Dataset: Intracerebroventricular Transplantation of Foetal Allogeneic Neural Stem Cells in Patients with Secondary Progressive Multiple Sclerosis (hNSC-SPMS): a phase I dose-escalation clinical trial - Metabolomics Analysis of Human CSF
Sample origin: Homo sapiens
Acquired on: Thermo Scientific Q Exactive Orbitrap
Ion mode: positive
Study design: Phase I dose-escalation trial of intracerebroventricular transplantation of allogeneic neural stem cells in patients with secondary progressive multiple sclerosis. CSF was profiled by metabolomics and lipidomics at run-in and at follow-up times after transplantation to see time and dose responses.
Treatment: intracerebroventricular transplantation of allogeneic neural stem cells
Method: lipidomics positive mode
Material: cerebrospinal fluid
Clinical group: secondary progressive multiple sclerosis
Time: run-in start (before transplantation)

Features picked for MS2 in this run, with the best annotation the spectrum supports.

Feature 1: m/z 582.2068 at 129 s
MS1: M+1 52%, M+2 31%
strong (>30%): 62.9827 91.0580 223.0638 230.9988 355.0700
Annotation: Unassigned.

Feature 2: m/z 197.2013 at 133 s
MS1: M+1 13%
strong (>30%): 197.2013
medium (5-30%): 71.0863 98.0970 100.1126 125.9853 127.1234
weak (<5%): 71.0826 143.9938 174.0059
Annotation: Ion formula C12H25N2+; adduct and structure open.
Peak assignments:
  m/z 197.2013 precursor
  m/z 127.1234 C7H15N2+
  m/z 100.1126 C6H14N+
  m/z 98.0970 C6H12N+
  m/z 71.0863 C5H11+

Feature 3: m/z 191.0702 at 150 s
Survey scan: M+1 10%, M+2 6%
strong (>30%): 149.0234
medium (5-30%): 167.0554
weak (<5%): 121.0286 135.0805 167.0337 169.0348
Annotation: Ion formula C11H11O3+; adduct and structure open.
Peak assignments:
  m/z 149.0234 C8H5O3+

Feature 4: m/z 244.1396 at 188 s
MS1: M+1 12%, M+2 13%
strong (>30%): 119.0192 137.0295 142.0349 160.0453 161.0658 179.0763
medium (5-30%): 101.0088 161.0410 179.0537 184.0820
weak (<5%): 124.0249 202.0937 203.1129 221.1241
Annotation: No confident match or formula.

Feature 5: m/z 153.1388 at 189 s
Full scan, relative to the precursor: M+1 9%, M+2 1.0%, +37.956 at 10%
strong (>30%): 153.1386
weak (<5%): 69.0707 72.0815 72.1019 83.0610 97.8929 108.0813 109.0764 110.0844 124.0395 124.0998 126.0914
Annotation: Ion formula C9H17N2+; adduct and structure open.
Peak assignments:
  m/z 153.1386 precursor
  m/z 109.0764 C6H9N2+
  m/z 108.0813 C7H10N+
  m/z 83.0610 C4H7N2+
  m/z 72.0815 C4H10N+
  m/z 69.0707 C5H9+

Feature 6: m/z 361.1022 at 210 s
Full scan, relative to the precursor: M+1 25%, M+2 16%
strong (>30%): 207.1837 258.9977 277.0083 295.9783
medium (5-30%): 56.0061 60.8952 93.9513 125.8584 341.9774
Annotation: No annotation.

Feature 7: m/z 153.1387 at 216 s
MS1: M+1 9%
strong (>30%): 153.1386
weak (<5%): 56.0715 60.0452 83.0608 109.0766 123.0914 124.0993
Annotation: Ion formula C9H17N2+; adduct and structure open. Class: Azoles.
Peak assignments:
  m/z 153.1386 precursor
  m/z 123.0914 C7H11N2+
  m/z 109.0766 C6H9N2+
  m/z 83.0608 C4H7N2+

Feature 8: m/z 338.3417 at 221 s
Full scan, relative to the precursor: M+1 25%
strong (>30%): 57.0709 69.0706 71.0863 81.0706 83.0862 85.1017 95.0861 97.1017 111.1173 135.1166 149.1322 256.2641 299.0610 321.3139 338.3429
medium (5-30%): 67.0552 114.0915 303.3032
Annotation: [M+H]+ of FA 22:1 amide, C22H43NO; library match, given at the level the spectrum supports.
Peak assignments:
  m/z 338.3429 precursor
  m/z 149.1322 C11H17+
  m/z 135.1166 C10H15+
  m/z 114.0915 C6H12NO+
  m/z 111.1173 C8H15+
  m/z 97.1017 C7H13+
  m/z 95.0861 C7H11+
  m/z 85.1017 C6H13+
  m/z 83.0862 C6H11+
  m/z 81.0706 C6H9+
  m/z 71.0863 C5H11+
  m/z 69.0706 C5H9+
  m/z 67.0552 C5H7+
  m/z 57.0709 C4H9+

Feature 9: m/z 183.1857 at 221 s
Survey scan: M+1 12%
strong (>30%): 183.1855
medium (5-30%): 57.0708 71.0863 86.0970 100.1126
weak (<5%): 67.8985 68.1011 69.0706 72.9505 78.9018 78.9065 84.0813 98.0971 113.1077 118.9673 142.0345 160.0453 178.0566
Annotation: Ion formula C11H23N2+; adduct and structure open.
Peak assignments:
  m/z 183.1855 precursor
  m/z 113.1077 C6H13N2+
  m/z 100.1126 C6H14N+
  m/z 98.0971 C6H12N+
  m/z 86.0970 C5H12N+
  m/z 84.0813 C5H10N+
  m/z 71.0863 C5H11+
  m/z 69.0706 C5H9+
  m/z 57.0708 C4H9+

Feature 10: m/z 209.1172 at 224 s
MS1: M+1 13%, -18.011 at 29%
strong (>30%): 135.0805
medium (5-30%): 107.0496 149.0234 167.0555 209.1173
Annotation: Ion formula C12H17O3+; adduct and structure open. May be an in-source fragment.
Peak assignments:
  m/z 209.1173 precursor
  m/z 135.0805 C9H11O+
  m/z 107.0496 C7H7O+

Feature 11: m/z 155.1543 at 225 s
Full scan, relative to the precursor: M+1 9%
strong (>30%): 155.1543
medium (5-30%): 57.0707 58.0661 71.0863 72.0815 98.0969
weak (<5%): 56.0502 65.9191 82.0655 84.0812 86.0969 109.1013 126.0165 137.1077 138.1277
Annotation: Ion C9H19N2+, likely [M+H]+ of C9H18N2; structure open.
Peak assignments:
  m/z 155.1543 precursor
  m/z 138.1277 C9H16N+
  m/z 109.1013 C8H13+
  m/z 98.0969 C6H12N+
  m/z 86.0969 C5H12N+
  m/z 84.0812 C5H10N+
  m/z 82.0655 C5H8N+
  m/z 72.0815 C4H10N+
  m/z 71.0863 C5H11+
  m/z 58.0661 C3H8N+
  m/z 57.0707 C4H9+
  m/z 56.0502 C3H6N+

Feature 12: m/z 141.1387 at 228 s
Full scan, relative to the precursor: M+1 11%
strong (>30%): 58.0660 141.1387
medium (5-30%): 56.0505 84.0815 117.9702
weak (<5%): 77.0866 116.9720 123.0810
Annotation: Ion formula C8H17N2+; adduct and structure open.
Peak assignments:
  m/z 141.1387 precursor
  m/z 84.0815 C5H10N+
  m/z 58.0660 C3H8N+
  m/z 56.0505 C3H6N+

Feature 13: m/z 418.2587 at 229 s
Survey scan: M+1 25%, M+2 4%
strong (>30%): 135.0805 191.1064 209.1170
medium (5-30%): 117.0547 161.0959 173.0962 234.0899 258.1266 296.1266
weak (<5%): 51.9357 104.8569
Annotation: Ion C24H36NO5+, likely [M+NH4]+ of C24H32O5; structure open. Class: Benzene and substituted derivatives.
Structure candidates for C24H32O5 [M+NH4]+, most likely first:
  CCCOCC(O)COc1ccc(C(C)(C)c2ccc(OCC3CO3)cc2)cc1, p=0.27
  CC(C)OCC(O)COc1ccc(C(C)(C)c2ccc(OCC3CO3)cc2)cc1 (in silico), p=0.16
  something else, p=0.57
Peak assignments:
  m/z 209.1170 C12H17O3+
  m/z 191.1064 C12H15O2+
  m/z 173.0962 C12H13O+
  m/z 161.0959 C11H13O+
  m/z 135.0805 C9H11O+
  m/z 117.0547 C5H9O3+

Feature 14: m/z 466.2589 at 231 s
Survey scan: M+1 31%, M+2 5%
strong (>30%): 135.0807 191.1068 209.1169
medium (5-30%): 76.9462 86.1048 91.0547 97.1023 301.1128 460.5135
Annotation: Ion C28H36NO5+, likely [M+NH4]+ of C28H32O5; structure open.
Structure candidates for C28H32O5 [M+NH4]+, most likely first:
  CC(C)(c1ccc(OCC(O)COCc2ccccc2)cc1)c1ccc(OCC2CO2)cc1 (in silico), p=0.19
  something else, p=0.81
Peak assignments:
  m/z 209.1169 C12H17O3+
  m/z 191.1068 C12H15O2+
  m/z 135.0807 C9H11O+
  m/z 97.1023 C7H13+
  m/z 91.0547 C7H7+

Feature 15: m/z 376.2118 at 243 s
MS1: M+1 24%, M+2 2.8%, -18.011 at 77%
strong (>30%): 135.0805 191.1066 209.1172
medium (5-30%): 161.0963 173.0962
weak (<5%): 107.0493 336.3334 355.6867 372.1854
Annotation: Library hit: Bisphenol A (2,3-dihydroxypropyl) glycidyl ether; C21H26O5; [M+NH4]+; C1(COc2ccc(C(C)(C)c3ccc(OCC(O)CO)cc3)cc2)CO1.
Peak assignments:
  m/z 209.1172 C12H17O3+ from *C(C)(C)c1ccc(OCC(O)CO)cc1
  m/z 191.1066 C12H15O2+ from *C(C)(C)c1ccc(OCC2CO2)cc1
  m/z 173.0962 C12H13O+
  m/z 161.0963 C11H13O+
  m/z 135.0805 C9H11O+

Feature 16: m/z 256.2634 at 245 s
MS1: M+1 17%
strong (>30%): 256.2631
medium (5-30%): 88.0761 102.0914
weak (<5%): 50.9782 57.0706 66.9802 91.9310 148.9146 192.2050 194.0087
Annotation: Ion formula C16H34NO+; adduct and structure open.
Structure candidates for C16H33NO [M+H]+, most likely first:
  4-Dodecylmorpholine, CCCCCCCCCCCCN1CCOCC1, p=0.40
  Palmitamide, CCCCCCCCCCCCCCCC(N)=O, p=0.12
  something else, p=0.48
Peak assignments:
  m/z 256.2631 precursor
  m/z 102.0914 C5H12NO+
  m/z 88.0761 C4H10NO+
  m/z 57.0706 C4H9+

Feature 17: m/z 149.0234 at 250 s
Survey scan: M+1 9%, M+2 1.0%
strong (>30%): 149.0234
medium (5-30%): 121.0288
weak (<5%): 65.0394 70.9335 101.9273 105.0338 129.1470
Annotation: Ion formula C8H5O3+; adduct and structure open.
Peak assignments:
  m/z 149.0234 precursor
  m/z 121.0288 C7H5O2+
  m/z 105.0338 C7H5O+
  m/z 65.0394 C5H5+

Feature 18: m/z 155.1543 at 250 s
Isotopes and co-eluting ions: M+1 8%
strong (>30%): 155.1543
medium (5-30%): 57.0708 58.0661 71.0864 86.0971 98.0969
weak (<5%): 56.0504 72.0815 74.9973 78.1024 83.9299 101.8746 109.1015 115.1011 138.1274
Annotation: Ion C9H19N2+, likely [M+H]+ of C9H18N2; structure open.
Peak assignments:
  m/z 155.1543 precursor
  m/z 138.1274 C9H16N+
  m/z 109.1015 C8H13+
  m/z 98.0969 C6H12N+
  m/z 86.0971 C5H12N+
  m/z 72.0815 C4H10N+
  m/z 71.0864 C5H11+
  m/z 58.0661 C3H8N+
  m/z 57.0708 C4H9+
  m/z 56.0504 C3H6N+

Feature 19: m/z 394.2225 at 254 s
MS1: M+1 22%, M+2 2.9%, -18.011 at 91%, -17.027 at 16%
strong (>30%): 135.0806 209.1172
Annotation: Best structure, with high confidence: Bisphenol A bis(2,3-dihydroxypropyl) ether, CC(C)(c1ccc(OCC(O)CO)cc1)c1ccc(OCC(O)CO)cc1 (C21H28O6, [M+NH4]+). Class: Benzene and substituted derivatives.
Structure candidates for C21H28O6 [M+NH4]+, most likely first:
  Bisphenol A bis(2,3-dihydroxypropyl) ether, CC(C)(c1ccc(OCC(O)CO)cc1)c1ccc(OCC(O)CO)cc1, p=0.93
  something else, p=0.07
Peak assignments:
  m/z 209.1172 C12H17O3+ from *C(C)(C)c1ccc(OCC(O)CO)cc1
  m/z 135.0806 C9H11O+

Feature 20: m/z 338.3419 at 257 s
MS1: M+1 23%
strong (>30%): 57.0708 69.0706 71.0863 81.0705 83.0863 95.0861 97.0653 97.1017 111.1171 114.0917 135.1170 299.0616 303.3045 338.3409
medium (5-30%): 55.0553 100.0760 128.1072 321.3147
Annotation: Lipid FA 22:1 amide (C22H43NO, [M+H]+); chains and positions are not fixed.
Peak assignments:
  m/z 338.3409 precursor
  m/z 321.3147 C22H41O+
  m/z 303.3045 C22H39+
  m/z 135.1170 C10H15+
  m/z 128.1072 C7H14NO+
  m/z 114.0917 C6H12NO+
  m/z 111.1171 C8H15+
  m/z 100.0760 C5H10NO+
  m/z 97.1017 C7H13+
  m/z 97.0653 C6H9O+
  m/z 95.0861 C7H11+
  m/z 83.0863 C6H11+
  m/z 81.0705 C6H9+
  m/z 71.0863 C5H11+
  m/z 69.0706 C5H9+
  m/z 57.0708 C4H9+
  m/z 55.0553 C4H7+
